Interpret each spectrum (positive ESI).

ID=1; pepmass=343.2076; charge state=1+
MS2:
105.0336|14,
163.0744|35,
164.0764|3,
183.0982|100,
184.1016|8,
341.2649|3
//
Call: Ion formula C16H32NaO6+; adduct and structure open. RT 1.0 min.
Peak assignments: 105.0336: C7H5O+ | 163.0744: C10H11O2+ loss of C6H21NaO4 | 183.0982: C8H16NaO3+ loss of C8H16O3

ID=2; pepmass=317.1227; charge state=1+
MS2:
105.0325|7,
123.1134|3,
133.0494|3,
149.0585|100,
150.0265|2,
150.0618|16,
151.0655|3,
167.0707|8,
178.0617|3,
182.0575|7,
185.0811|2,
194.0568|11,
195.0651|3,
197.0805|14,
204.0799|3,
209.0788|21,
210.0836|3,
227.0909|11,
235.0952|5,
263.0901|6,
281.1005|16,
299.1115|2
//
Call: Ion formula C14H21O8+; adduct and structure open. May be an in-source fragment. RT 2.0 min.
Peak assignments: 105.0325: C7H5O+ | 149.0585: C9H9O2+ loss of C5H12O6 | 167.0707: C9H11O3+ loss of C5H10O5 | 194.0568: C10H10O4+• | 197.0805: C10H13O4+ loss of C4H8O4 | 227.0909: C11H15O5+ loss of C3H6O3 | 235.0952: C13H15O4+ loss of CH6O4 | 263.0901: C14H15O5+ loss of 3 H2O | 281.1005: C14H17O6+ loss of 2 H2O

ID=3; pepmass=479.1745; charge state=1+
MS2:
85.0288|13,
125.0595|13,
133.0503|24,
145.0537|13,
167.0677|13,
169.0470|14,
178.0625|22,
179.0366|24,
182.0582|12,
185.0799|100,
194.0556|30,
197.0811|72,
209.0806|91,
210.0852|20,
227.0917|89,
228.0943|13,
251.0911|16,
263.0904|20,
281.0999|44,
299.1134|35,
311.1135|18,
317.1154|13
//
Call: C20H30O13, [M+H]+: Kelampayoside A or an isomer (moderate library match). O(C)c1cc(OC2OC(COC3OCC(O)(CO)C3O)C(O)C(O)C2O)cc(OC)c1OC Alternative with the same formula: 2-[(3,4,5-trihydroxyoxan-2-yl)oxymethyl]-6-(3,4,5-trimethoxyphenoxy)oxane-3,4,5-triol (COc1cc(OC2OC(COC3OCC(O)C(O)C3O)C(O)C(O)C2O)cc(OC)c1OC). RT 2.1 min.
Peak assignments: 85.0288: C4H5O2+ | 125.0595: C7H9O2+ | 178.0625: C10H10O3+• | 185.0799: C9H13O4+ | 197.0811: C10H13O4+ | 209.0806: C11H13O4+ | 227.0917: C11H15O5+ | 251.0911: C13H15O5+ | 263.0904: C14H15O5+ | 299.1134: C14H19O7+ loss of C6H12O6 | 311.1135: C15H19O7+ loss of C5H12O6

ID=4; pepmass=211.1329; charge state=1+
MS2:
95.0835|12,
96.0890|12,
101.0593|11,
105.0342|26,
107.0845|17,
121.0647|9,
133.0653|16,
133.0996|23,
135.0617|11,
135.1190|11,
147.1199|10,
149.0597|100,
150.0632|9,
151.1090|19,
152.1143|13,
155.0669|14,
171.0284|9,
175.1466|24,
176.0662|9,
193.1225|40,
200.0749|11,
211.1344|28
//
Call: Ion formula C12H19O3+; adduct and structure open. RT 2.5 min.
Peak assignments: 101.0593: C5H9O2+ loss of C7H10O | 105.0342: C7H5O+ loss of C5H14O2 | 107.0845: C8H11+ loss of C4H8O3 | 121.0647: C8H9O+ loss of C4H10O2 | 133.0653: C9H9O+ loss of C3H10O2 | 149.0597: C9H9O2+ loss of C3H10O | 193.1225: C12H17O2+ loss of H2O | 211.1344: precursor

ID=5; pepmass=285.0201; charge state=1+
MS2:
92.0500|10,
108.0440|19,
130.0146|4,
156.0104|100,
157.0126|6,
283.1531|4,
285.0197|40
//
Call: [M+H]+ of C10H9ClN4O2S: Sulfachloropyridazine, Nc1ccc(S(=O)(=O)Nc2ccc(Cl)nn2)cc1. Likely class: Benzene and substituted derivatives. RT 2.6 min.
Peak assignments: 92.0500: C6H6N+ loss of C4H4ClN3O2S | 108.0440: C6H6NO+ loss of C4H4ClN3OS | 156.0104: C6H6NO2S+ loss of C4H4ClN3 | 285.0197: precursor
Structure candidates for C10H9ClN4O2S [M+H]+, most likely first: 91% Sulfachloropyridazine, Nc1ccc(S(=O)(=O)Nc2ccc(Cl)nn2)cc1 | 4% Sulfaclozine, Nc1ccc(S(=O)(=O)Nc2cncc(Cl)n2)cc1 | 5% something else

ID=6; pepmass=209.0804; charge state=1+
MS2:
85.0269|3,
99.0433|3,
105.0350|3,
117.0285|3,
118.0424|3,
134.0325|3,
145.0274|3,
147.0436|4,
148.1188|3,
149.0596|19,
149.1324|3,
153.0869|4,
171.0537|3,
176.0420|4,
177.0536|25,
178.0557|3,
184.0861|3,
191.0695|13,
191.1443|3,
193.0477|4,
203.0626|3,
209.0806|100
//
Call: Ion formula C11H13O4+; adduct and structure open. RT 2.9 min.
Peak assignments: 99.0433: C5H7O2+ loss of C6H6O2 | 145.0274: C9H5O2+ loss of C2H8O2 | 147.0436: C9H7O2+ loss of C2H6O2 | 149.0596: C9H9O2+ loss of C2H4O2 | 177.0536: C10H9O3+ loss of CH4O | 191.0695: C11H11O3+ loss of H2O | 209.0806: precursor
Structure candidates for C11H12O4 [M+H]+, most likely first: 7% Sinapaldehyde, COc1cc(C=CC=O)cc(OC)c1O | 3% COC(=O)C1=CC2OC1(C)C1(CC1)C2=O | 90% something else

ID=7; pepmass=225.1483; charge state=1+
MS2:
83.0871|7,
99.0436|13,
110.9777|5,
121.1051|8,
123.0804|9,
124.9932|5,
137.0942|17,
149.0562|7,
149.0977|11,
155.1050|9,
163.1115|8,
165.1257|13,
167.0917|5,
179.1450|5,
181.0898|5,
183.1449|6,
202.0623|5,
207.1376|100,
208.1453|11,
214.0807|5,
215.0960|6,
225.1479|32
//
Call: Ion formula C13H21O3+; adduct and structure open. RT 3.0 min.
Peak assignments: 99.0436: C5H7O2+ loss of C8H14O | 123.0804: C8H11O+ loss of C5H10O2 | 163.1115: C11H15O+ loss of C2H6O2 | 207.1376: C13H19O2+ loss of H2O | 208.1453: C13H20O2+• | 225.1479: precursor
Structure candidates for C13H20O3 [M+H]+, most likely first: 7% CC1CC2(C)CCC(C)(C)C(O)=C2C(=O)O1 | 5% Annuionone A, CC(=O)CCC1C2(C)COC1(C)CC(=O)C2 | 88% something else

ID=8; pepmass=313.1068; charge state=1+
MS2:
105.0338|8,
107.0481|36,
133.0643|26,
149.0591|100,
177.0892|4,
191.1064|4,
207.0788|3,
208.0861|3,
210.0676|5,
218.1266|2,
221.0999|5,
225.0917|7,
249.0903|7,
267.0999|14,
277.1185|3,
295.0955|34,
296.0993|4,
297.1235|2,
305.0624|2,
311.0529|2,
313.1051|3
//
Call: Likely formula C18H16O5 ([M+H]+, ion C18H17O5+). RT 3.1 min.
Peak assignments: 105.0338: C7H5O+ | 107.0481: C7H7O+ | 133.0643: C9H9O+ loss of C9H8O4 | 149.0591: C9H9O2+ loss of C9H8O3 | 225.0917: C15H13O2+ loss of C3H4O3 | 249.0903: C17H13O2+ loss of CH2O2 + H2O | 267.0999: C17H15O3+ loss of CH2O2 | 295.0955: C18H15O4+ loss of H2O | 313.1051: precursor

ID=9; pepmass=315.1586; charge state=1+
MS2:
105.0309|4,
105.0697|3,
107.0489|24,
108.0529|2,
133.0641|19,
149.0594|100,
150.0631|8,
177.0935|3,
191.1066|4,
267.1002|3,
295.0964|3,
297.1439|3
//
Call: Ion formula C19H23O4+; adduct and structure open. Likely class: Diarylheptanoids. May be an in-source fragment. RT 3.1 min.
Peak assignments: 107.0489: C7H7O+ | 133.0641: C9H9O+ loss of C10H14O3 | 149.0594: C9H9O2+ loss of C10H14O2 | 191.1066: C12H15O2+ loss of C7H8O2

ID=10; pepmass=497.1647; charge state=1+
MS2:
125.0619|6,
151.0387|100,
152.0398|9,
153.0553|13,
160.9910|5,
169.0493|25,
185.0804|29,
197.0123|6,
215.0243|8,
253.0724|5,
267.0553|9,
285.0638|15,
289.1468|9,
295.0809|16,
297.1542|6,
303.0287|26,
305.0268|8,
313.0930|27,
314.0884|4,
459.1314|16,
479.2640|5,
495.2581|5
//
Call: Likely formula C23H28O12 ([M+H]+, ion C23H29O12+). RT 3.2 min.
Peak assignments: 151.0387: C8H7O3+ | 153.0553: C8H9O3+ | 169.0493: C8H9O4+ | 185.0804: C9H13O4+ | 295.0809: C14H15O7+
Structure candidates for C23H28O12 [M+H]+, most likely first: 45% COc1cc(C(=O)OCC2OC(Oc3cc(OC)c(OC)c(OC)c3)C(O)C(O)C2O)ccc1O | 55% something else

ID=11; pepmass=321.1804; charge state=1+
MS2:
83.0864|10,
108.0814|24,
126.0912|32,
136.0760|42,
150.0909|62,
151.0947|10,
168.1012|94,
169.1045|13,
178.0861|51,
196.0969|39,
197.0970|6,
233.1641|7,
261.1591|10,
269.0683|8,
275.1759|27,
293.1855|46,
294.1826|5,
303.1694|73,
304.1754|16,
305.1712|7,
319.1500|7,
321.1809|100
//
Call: Likely formula C17H24N2O4 ([M+H]+, ion C17H25N2O4+). RT 3.3 min.
Peak assignments: 108.0814: C7H10N+ | 126.0912: C7H12NO+ loss of C10H13NO3 | 136.0760: C8H10NO+ loss of C9H15NO3 | 150.0909: C9H12NO+ loss of C8H13NO3 | 168.1012: C9H14NO2+ loss of C8H11NO2 | 178.0861: C10H12NO2+ loss of C7H13NO2 | 196.0969: C10H14NO3+ loss of C7H11NO | 233.1641: C14H21N2O+ loss of C3H4O3 | 261.1591: C15H21N2O2+ loss of C2H4O2 | 275.1759: C16H23N2O2+ loss of CH2O2 | 293.1855: C16H25N2O3+ loss of CO | 303.1694: C17H23N2O3+ loss of H2O | 321.1809: precursor

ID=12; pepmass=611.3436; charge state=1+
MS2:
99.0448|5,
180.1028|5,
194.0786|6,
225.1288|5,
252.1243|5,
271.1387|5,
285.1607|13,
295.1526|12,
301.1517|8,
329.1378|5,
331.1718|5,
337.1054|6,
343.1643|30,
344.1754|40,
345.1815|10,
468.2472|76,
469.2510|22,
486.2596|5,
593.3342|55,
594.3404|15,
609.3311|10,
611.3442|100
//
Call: Likely formula C33H46N4O7 ([M+H]+, ion C33H47N4O7+). RT 3.3 min.
Peak assignments: 99.0448: C5H7O2+ | 271.1387: C11H19N4O4+ | 285.1607: C17H21N2O2+ | 295.1526: C16H23O5+ | 301.1517: C14H23NO6+• | 337.1054: C20H17O5+ | 343.1643: C19H23N2O4+ | 344.1754: C22H22N3O+ | 468.2472: C26H34N3O5+ loss of C7H13NO2 | 486.2596: C26H36N3O6+ loss of C7H11NO | 593.3342: C33H45N4O6+ loss of H2O | 611.3442: precursor

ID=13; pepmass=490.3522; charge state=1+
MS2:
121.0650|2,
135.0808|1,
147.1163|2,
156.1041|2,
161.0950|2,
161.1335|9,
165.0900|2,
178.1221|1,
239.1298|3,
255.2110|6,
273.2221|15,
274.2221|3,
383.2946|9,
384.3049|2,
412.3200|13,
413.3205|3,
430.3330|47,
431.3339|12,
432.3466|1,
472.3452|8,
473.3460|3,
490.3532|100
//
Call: Ion formula C29H48NO5+; adduct and structure open. RT 4.0 min.
Peak assignments: 121.0650: C8H9O+ | 161.0950: C11H13O+ | 165.0900: C10H13O2+ | 255.2110: C19H27+ | 273.2221: C19H29O+ | 383.2946: C26H39O2+ loss of C3H9NO3 | 412.3200: C27H42NO2+ loss of C2H6O3 | 430.3330: C27H44NO3+ loss of C2H4O2 | 490.3532: precursor

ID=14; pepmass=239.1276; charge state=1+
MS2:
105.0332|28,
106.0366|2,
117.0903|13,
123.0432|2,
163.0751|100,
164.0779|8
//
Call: Likely formula C13H18O4 ([M+H]+, ion C13H19O4+). RT 4.0 min.
Peak assignments: 105.0332: C7H5O+ loss of C6H14O3 | 117.0903: C6H13O2+ loss of C7H6O2 | 163.0751: C10H11O2+ loss of C3H8O2
Structure candidates for C13H18O4 [M+H]+, most likely first: 30% 1-(2-hydroxypropoxy)propan-2-yl benzoate, CC(O)COCC(C)OC(=O)c1ccccc1 | 12% 3-(3-hydroxypropoxy)propyl benzoate, O=C(OCCCOCCCO)c1ccccc1 | 6% 2-(2-hydroxypropoxy)propyl benzoate, CC(O)COC(C)COC(=O)c1ccccc1 | 6% 1-(1-hydroxypropan-2-yloxy)propan-2-yl benzoate, CC(CO)OCC(C)OC(=O)c1ccccc1 | 3% 2-(1-hydroxypropan-2-yloxy)propyl benzoate, CC(CO)OC(C)COC(=O)c1ccccc1 | 43% something else

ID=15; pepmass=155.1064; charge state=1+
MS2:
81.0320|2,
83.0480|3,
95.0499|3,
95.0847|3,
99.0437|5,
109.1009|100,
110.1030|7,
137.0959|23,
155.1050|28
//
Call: Likely formula C9H14O2 ([M+H]+, ion C9H15O2+). RT 4.2 min.
Peak assignments: 99.0437: C5H7O2+ loss of C4H8 | 109.1009: C8H13+ loss of CH2O2 | 137.0959: C9H13O+ loss of H2O | 155.1050: precursor
Structure candidates for C9H14O2 [M+H]+, most likely first: 43% 2-nonen-4-olide, CCCCCC1C=CC(=O)O1 | 5% 2-butan-2-yl-2,3-dihydropyran-6-one, CCC(C)C1CC=CC(=O)O1 | 3% 2-butyl-3-methyl-2H-furan-5-one, CCCCC1OC(=O)C=C1C | 49% something else

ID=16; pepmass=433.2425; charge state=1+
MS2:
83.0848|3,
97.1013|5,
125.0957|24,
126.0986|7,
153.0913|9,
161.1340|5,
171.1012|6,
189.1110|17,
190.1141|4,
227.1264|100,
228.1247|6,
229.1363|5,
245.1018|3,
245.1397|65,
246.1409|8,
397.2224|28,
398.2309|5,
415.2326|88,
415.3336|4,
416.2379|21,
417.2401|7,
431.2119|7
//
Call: Ion formula probably C21H37O9+. RT 4.2 min.
Peak assignments: 97.1013: C7H13+ | 125.0957: C8H13O+ | 153.0913: C9H13O2+ | 171.1012: C9H15O3+ | 189.1110: C9H17O4+ | 227.1264: C12H19O4+ | 397.2224: C21H33O7+ loss of 2 H2O | 415.2326: C21H35O8+ loss of H2O

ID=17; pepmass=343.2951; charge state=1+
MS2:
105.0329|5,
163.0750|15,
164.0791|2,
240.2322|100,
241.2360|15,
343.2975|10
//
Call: Ion formula C19H39N2O3+; adduct and structure open. Likely class: Carboxylic acids and derivatives. RT 4.5 min.
Peak assignments: 105.0329: C7H5O+ | 163.0750: C10H11O2+ loss of C9H28N2O | 240.2322: C15H30NO+ loss of C4H9NO2 | 343.2975: precursor

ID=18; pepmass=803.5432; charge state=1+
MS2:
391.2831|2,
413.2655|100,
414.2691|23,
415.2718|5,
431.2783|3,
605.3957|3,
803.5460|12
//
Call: Ion formula C48H76NaO8+; adduct and structure open. RT 4.9 min.
Peak assignments: 413.2655: C24H38NaO4+ | 803.5460: precursor

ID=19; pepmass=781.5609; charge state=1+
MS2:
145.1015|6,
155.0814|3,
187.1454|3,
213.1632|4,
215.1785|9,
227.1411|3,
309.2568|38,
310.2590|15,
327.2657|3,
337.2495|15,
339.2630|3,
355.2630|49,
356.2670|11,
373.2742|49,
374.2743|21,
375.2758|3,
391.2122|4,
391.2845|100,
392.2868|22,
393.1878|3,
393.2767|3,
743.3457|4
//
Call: Ion formula C48H77O8+; adduct and structure open. RT 4.9 min.
Peak assignments: 145.1015: C11H13+ | 215.1785: C16H23+ | 309.2568: C23H33+ | 355.2630: C24H35O2+ | 373.2742: C24H37O3+ | 391.2845: C24H39O4+

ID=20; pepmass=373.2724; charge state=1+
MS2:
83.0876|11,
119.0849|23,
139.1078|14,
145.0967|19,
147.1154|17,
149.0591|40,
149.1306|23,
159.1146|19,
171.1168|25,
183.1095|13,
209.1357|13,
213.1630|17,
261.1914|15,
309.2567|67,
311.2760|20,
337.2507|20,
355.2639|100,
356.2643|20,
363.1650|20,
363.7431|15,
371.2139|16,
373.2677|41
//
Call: Ion formula C24H37O3+; adduct and structure open. RT 5.0 min.
Peak assignments: 119.0849: C9H11+ | 149.0591: C9H9O2+ | 171.1168: C13H15+ | 213.1630: C16H21+ loss of C8H16O3 | 309.2567: C23H33+ loss of CH2O2 + H2O | 337.2507: C24H33O+ loss of 2 H2O | 355.2639: C24H35O2+ loss of H2O

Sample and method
Sample origin: Homo sapiens
Mass spectrometer: maXis
Material: feces
Title: Danone fermentation study
